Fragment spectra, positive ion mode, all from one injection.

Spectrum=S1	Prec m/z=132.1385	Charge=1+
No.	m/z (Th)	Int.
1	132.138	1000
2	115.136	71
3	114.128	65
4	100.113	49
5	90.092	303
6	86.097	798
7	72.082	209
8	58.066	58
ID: Ion formula C7H18NO+; adduct and structure open. Likely class: Organonitrogen compounds. Eluted at 180 s.
Fragment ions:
132.138 C7H18NO+ (precursor)
114.128 C7H16N+ (H2O lost)
100.113 C6H14N+ (CH4O lost)
90.092 C4H12NO+ (C3H6 lost)
86.097 C5H12N+ (C2H6O lost)
72.082 C4H10N+ (C3H8O lost)
58.066 C3H8N+ (C4H10O lost)

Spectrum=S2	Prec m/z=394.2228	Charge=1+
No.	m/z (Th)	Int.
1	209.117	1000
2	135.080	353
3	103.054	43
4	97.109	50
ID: C21H28O6, seen as [M+NH4]+; assigned to Bisphenol A bis(2,3-dihydroxypropyl) ether, CC(C)(c1ccc(OCC(O)CO)cc1)c1ccc(OCC(O)CO)cc1. Likely class: Benzene and substituted derivatives. Eluted at 183 s.
Structure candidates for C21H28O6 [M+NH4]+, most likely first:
0.96 Bisphenol A bis(2,3-dihydroxypropyl) ether, CC(C)(c1ccc(OCC(O)CO)cc1)c1ccc(OCC(O)CO)cc1
0.04 not listed
Fragment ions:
209.117 C12H17O3+
135.080 C9H11O+
103.054 C8H7+

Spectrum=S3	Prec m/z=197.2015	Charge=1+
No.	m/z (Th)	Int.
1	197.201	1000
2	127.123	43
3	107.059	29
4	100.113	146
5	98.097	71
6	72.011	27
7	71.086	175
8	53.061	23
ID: Ion formula C12H25N2+; adduct and structure open. Eluted at 183 s.
Fragment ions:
197.201 C12H25N2+ (precursor)
127.123 C7H15N2+ (C5H10 lost)
100.113 C6H14N+ (C6H11N lost)
98.097 C6H12N+ (C6H13N lost)
71.086 C5H11+

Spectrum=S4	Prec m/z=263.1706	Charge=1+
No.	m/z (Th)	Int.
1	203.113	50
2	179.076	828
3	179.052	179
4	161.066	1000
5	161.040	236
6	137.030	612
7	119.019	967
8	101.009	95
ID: No confident match or formula. Eluted at 184 s.

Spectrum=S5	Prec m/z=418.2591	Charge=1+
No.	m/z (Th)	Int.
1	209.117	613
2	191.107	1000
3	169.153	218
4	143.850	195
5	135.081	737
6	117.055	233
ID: Ion C24H36NO5+, likely [M+NH4]+ of C24H32O5; structure open. Eluted at 184 s.
Structure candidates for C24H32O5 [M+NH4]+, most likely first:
0.27 CCCOCC(O)COc1ccc(C(C)(C)c2ccc(OCC3CO3)cc2)cc1
0.16 CC(C)OCC(O)COc1ccc(C(C)(C)c2ccc(OCC3CO3)cc2)cc1 (in silico)
0.57 not listed
Fragment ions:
191.107 C12H15O2+
135.081 C9H11O+
117.055 C5H9O3+

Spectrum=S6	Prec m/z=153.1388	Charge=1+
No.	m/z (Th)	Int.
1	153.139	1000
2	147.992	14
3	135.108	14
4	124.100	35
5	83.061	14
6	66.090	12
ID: Ion formula C9H17N2+; adduct and structure open. Eluted at 184 s.
Fragment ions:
153.139 C9H17N2+ (precursor)
83.061 C4H7N2+ (C5H10 lost)

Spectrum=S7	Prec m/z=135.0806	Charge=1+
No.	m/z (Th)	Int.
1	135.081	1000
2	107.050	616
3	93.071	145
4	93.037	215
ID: Ion formula C9H11O+; adduct and structure open. Eluted at 186 s.
Structure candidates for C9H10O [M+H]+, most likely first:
0.24 Chavicol, C=CCc1ccc(O)cc1
0.03 2-allylphenol, C=CCc1ccccc1O
0.73 not listed
Fragment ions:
135.081 C9H11O+ (precursor)
107.050 C7H7O+ (C2H4 lost)
93.071 C7H9+ (C2H2O lost)

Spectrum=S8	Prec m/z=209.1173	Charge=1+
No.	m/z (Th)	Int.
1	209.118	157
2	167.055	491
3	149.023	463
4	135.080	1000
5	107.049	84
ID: Ion formula C12H17O3+; adduct and structure open. May be an in-source fragment. Eluted at 188 s.
Fragment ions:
209.118 C12H17O3+ (precursor)
135.080 C9H11O+ (C3H6O2 lost)
107.049 C7H7O+

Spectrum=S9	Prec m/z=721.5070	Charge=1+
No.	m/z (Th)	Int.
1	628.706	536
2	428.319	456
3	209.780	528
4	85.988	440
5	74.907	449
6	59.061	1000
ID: No annotation. Eluted at 188 s.

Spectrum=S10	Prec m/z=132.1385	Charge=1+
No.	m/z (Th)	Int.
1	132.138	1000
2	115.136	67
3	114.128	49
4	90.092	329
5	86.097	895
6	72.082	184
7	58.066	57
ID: Ion formula C7H18NO+; adduct and structure open. Likely class: Organonitrogen compounds. Eluted at 190 s.
Fragment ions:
132.138 C7H18NO+ (precursor)
114.128 C7H16N+ (H2O lost)
90.092 C4H12NO+ (C3H6 lost)
86.097 C5H12N+ (C2H6O lost)
72.082 C4H10N+ (C3H8O lost)
58.066 C3H8N+ (C4H10O lost)

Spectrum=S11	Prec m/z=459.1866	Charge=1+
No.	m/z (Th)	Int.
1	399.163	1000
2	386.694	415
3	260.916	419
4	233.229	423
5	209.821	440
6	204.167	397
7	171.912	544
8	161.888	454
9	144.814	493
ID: Unassigned. Eluted at 190 s.

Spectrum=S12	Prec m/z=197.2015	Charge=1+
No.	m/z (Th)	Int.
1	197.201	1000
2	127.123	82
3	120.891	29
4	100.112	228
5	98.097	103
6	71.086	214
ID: Ion formula C12H25N2+; adduct and structure open. Eluted at 192 s.
Fragment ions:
197.201 C12H25N2+ (precursor)
127.123 C7H15N2+ (C5H10 lost)
100.112 C6H14N+ (C6H11N lost)
98.097 C6H12N+ (C6H13N lost)
71.086 C5H11+

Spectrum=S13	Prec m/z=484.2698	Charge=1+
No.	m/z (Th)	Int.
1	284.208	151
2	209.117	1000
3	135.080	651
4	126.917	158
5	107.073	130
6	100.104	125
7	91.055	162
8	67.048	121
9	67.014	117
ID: Ion C28H38NO6+, likely [M+NH4]+ of C28H34O6; structure open. Likely class: Benzene and substituted derivatives. Eluted at 192 s.
Structure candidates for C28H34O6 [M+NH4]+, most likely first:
0.22 CC(C)(c1ccc(OCC(O)CO)cc1)c1ccc(OCC(O)COCc2ccccc2)cc1 (in silico)
0.78 not listed
Fragment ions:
209.117 C12H17O3+
135.080 C9H11O+
91.055 C7H7+

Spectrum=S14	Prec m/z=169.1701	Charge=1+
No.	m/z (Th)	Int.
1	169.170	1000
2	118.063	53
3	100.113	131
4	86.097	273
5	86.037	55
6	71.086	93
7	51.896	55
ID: Ion formula C10H21N2+; adduct and structure open. Eluted at 195 s.
Fragment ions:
169.170 C10H21N2+ (precursor)
100.113 C6H14N+ (C4H7N lost)
86.097 C5H12N+ (C5H9N lost)
71.086 C5H11+ (C5H10N2 lost)

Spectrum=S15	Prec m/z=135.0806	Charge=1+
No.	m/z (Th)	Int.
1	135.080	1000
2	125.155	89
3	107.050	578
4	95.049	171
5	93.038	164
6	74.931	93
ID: Ion formula C9H11O+; adduct and structure open. Eluted at 196 s.
Fragment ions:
135.080 C9H11O+ (precursor)
107.050 C7H7O+ (C2H4 lost)
95.049 C6H7O+ (C3H4 lost)

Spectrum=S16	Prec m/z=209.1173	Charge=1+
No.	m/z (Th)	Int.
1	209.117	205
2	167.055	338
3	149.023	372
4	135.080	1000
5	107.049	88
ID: Ion formula C12H17O3+; adduct and structure open. May be an in-source fragment. Eluted at 197 s.
Fragment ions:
209.117 C12H17O3+ (precursor)
135.080 C9H11O+ (C3H6O2 lost)
107.049 C7H7O+

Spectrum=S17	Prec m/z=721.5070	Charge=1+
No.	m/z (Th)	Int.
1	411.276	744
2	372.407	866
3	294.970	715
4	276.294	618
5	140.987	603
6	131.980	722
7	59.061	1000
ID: No annotation. Eluted at 198 s.

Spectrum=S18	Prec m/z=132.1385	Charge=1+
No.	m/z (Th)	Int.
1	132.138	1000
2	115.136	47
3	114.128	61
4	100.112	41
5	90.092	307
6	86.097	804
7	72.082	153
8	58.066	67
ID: Ion formula C7H18NO+; adduct and structure open. Eluted at 199 s.
Fragment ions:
132.138 C7H18NO+ (precursor)
114.128 C7H16N+ (H2O lost)
100.112 C6H14N+ (CH4O lost)
90.092 C4H12NO+ (C3H6 lost)
86.097 C5H12N+ (C2H6O lost)
72.082 C4H10N+ (C3H8O lost)
58.066 C3H8N+ (C4H10O lost)

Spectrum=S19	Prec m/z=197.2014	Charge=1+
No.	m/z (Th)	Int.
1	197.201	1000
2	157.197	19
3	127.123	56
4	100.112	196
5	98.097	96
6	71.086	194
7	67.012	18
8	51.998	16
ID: Ion formula C12H25N2+; adduct and structure open. Eluted at 201 s.
Fragment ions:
197.201 C12H25N2+ (precursor)
127.123 C7H15N2+ (C5H10 lost)
100.112 C6H14N+ (C6H11N lost)
98.097 C6H12N+ (C6H13N lost)
71.086 C5H11+

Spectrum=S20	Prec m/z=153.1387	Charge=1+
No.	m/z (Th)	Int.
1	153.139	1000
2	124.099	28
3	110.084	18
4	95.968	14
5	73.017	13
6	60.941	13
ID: Ion formula C9H17N2+; adduct and structure open. Eluted at 203 s.

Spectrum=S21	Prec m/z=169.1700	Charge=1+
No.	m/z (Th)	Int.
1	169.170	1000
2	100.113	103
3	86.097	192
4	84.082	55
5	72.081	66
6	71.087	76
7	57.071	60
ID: Ion formula C10H21N2+; adduct and structure open. Eluted at 204 s.
Fragment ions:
169.170 C10H21N2+ (precursor)
100.113 C6H14N+ (C4H7N lost)
86.097 C5H12N+ (C5H9N lost)
84.082 C5H10N+ (C5H11N lost)
72.081 C4H10N+ (C6H11N lost)
71.087 C5H11+ (C5H10N2 lost)
57.071 C4H9+

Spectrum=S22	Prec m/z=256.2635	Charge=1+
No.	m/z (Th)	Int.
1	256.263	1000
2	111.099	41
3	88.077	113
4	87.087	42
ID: Ion formula C16H34NO+; adduct and structure open. Eluted at 205 s.
Structure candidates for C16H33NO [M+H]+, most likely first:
0.14 Palmitamide, CCCCCCCCCCCCCCCC(N)=O
0.86 not listed
Fragment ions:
256.263 C16H34NO+ (precursor)
88.077 C4H10NO+

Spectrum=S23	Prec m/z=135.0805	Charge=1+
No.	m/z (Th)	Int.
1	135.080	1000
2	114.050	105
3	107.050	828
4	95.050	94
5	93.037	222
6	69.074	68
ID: Ion formula C9H11O+; adduct and structure open. Eluted at 205 s.
Structure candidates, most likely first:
0.15 1-phenoxypropan-2-ol, CC(O)COc1ccccc1 as [M+H-H2O]+
0.05 anol, CC=Cc1ccc(O)cc1 as [M+H]+
0.80 not listed
Fragment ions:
135.080 C9H11O+ (precursor)
107.050 C7H7O+ (C2H4 lost)
95.050 C6H7O+ (C3H4 lost)

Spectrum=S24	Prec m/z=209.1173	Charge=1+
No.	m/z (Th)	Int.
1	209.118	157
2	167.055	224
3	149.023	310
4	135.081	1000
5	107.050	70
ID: Ion formula C12H17O3+; adduct and structure open. May be an in-source fragment. Eluted at 206 s.
Fragment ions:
209.118 C12H17O3+ (precursor)
135.081 C9H11O+ (C3H6O2 lost)
107.050 C7H7O+

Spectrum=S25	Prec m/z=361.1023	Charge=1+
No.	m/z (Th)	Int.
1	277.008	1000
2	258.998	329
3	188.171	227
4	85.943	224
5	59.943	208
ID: Unknown. Eluted at 206 s.

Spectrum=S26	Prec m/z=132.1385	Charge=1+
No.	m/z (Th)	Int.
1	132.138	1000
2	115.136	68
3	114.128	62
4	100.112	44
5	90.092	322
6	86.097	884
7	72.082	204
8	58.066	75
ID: Ion formula C7H18NO+; adduct and structure open. Eluted at 208 s.
Fragment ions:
132.138 C7H18NO+ (precursor)
114.128 C7H16N+ (H2O lost)
100.112 C6H14N+ (CH4O lost)
90.092 C4H12NO+ (C3H6 lost)
86.097 C5H12N+ (C2H6O lost)
72.082 C4H10N+ (C3H8O lost)
58.066 C3H8N+ (C4H10O lost)

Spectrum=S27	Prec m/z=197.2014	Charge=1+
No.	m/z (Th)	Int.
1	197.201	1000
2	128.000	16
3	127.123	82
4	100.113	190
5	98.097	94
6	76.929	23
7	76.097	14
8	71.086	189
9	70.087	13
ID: Ion formula C12H25N2+; adduct and structure open. Eluted at 210 s.
Fragment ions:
197.201 C12H25N2+ (precursor)
127.123 C7H15N2+ (C5H10 lost)
100.113 C6H14N+ (C6H11N lost)
98.097 C6H12N+ (C6H13N lost)
71.086 C5H11+

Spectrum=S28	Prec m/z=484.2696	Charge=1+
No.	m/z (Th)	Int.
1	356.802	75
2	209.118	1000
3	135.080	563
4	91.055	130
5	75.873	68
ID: Ion C28H38NO6+, likely [M+NH4]+ of C28H34O6; structure open. Likely class: Benzene and substituted derivatives. Eluted at 210 s.
Structure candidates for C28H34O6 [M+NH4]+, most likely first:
0.22 CC(C)(c1ccc(OCC(O)CO)cc1)c1ccc(OCC(O)COCc2ccccc2)cc1 (in silico)
0.78 not listed
Fragment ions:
209.118 C12H17O3+
135.080 C9H11O+
91.055 C7H7+

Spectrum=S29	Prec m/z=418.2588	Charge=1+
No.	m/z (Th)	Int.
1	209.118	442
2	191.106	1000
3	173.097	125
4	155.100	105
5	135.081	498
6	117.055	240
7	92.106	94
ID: Ion C24H36NO5+, likely [M+NH4]+ of C24H32O5; structure open. Likely class: Benzene and substituted derivatives. Eluted at 211 s.
Structure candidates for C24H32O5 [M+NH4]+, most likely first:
0.27 CCCOCC(O)COc1ccc(C(C)(C)c2ccc(OCC3CO3)cc2)cc1
0.16 CC(C)OCC(O)COc1ccc(C(C)(C)c2ccc(OCC3CO3)cc2)cc1 (in silico)
0.57 not listed
Fragment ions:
209.118 C12H17O3+
191.106 C12H15O2+
173.097 C12H13O+
135.081 C9H11O+
117.055 C5H9O3+

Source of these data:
Organism: Homo sapiens
Mass spectrometer: Thermo Scientific Q Exactive Orbitrap
Method: lipidomics positive mode
Treatment: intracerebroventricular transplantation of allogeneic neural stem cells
Time: run-in start (before transplantation)
Material: cerebrospinal fluid
Clinical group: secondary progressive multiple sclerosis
Sample: time group: START
Study: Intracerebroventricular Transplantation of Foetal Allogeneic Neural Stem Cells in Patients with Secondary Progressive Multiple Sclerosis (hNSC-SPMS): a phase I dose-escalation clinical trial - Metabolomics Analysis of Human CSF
